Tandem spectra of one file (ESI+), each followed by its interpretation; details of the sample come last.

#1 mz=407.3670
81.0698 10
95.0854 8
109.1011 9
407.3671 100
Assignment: Peaks explained: 109.1011 C8H13+, 95.0854 C7H11+, 81.0698 C6H9+. The ion is C30H47+.

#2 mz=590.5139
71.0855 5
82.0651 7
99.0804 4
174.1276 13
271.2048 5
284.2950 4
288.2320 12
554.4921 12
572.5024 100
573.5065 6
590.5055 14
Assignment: Fragment formulas: 572.5024 C37H66NO3+, 554.4921 C37H64NO2+, 288.2320 C19H30NO+, 174.1276 C12H16N+. The ion is C37H68NO4+.

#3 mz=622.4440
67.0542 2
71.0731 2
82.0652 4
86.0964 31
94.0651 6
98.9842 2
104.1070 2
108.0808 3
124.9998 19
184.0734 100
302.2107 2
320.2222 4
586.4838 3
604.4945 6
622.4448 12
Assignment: Peaks explained: 184.0734 C5H15NO4P+, 86.0964 C5H12N+. [M+H]+ of PC 24:0, C32H64NO8P (rule-based lipid annotation).

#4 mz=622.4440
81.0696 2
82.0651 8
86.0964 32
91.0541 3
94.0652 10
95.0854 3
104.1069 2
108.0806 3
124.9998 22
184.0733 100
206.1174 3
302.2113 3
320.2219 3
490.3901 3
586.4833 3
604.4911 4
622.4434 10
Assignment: Assigned ions: 184.0733 C5H15NO4P+, 124.9998 C2H6O4P+, 86.0964 C5H12N+. Level 3: PC 24:0 | C32H64NO8P | [M+H]+.

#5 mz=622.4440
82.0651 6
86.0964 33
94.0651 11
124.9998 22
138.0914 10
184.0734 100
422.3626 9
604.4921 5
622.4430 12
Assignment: Fragments: 184.0734 C5H15NO4P+, 124.9998 C2H6O4P+, 94.0651 C6H8N+, 86.0964 C5H12N+. Lipid: PC 24:0 (C32H64NO8P, [M+H]+).

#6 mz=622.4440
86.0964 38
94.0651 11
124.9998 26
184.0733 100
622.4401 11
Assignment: Fragments: 184.0733 C5H15NO4P+, 86.0964 C5H12N+. The ion is C32H65NO8P+. Class: Glycerophospholipids.

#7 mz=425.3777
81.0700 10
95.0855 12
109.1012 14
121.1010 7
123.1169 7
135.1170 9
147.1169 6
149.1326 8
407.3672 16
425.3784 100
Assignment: Assigned ions: 407.3672 C30H47+, 109.1012 C8H13+, 95.0855 C7H11+. The ion is C30H49O+. Class: Prenol lipids.

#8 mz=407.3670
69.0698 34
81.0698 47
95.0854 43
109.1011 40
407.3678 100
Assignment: Assigned ions: 109.1011 C8H13+, 95.0854 C7H11+, 81.0698 C6H9+. The ion is C30H47+.

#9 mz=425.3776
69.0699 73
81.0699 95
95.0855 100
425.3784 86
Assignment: Assigned ions: 95.0855 C7H11+, 81.0699 C6H9+, 69.0699 C5H9+. The ion is C30H49O+. Class: Steroids and steroid derivatives.
Ranked candidates for C30H48O [M+H]+: CC(C)C1CCC2C1(C)CCC1(C)C3CCC4C(C)(C)CCCC4(C)C3=CC(=O)C21C (0.11) | C=CCC1C=C2CC(=O)CCC2(C)C2CCC3(C)C(C(C)CCCC(C)C)CCC3C12 (0.04) | CCC(C=CC(C)C1CCC2C3C(=O)C=C4CC(C)CCC4(C)C3CCC12C)C(C)C (0.04) | CCC=CC(C)CCCC(C)C1CCC2C3=CC(=O)C4CCCCC4(C)C3CCC21C (0.03) | other (0.78)

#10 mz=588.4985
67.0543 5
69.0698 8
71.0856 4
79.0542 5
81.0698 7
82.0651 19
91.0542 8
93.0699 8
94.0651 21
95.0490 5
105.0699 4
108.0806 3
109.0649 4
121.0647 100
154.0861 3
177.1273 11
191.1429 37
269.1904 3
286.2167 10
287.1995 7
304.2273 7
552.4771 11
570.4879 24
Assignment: Main product ions: 570.4879 C37H64NO3+, 191.1429 C13H19O+, 121.0647 C8H9O+, 94.0651 C6H8N+. The ion is C37H66NO4+.

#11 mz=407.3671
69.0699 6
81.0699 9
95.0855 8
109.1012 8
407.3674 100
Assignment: Main product ions: 109.1012 C8H13+, 95.0855 C7H11+, 81.0699 C6H9+. The ion is C30H47+.

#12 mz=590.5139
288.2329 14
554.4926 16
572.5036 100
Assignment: Ion C37H68NO4+, likely [M+H]+ of C37H67NO4; structure open.
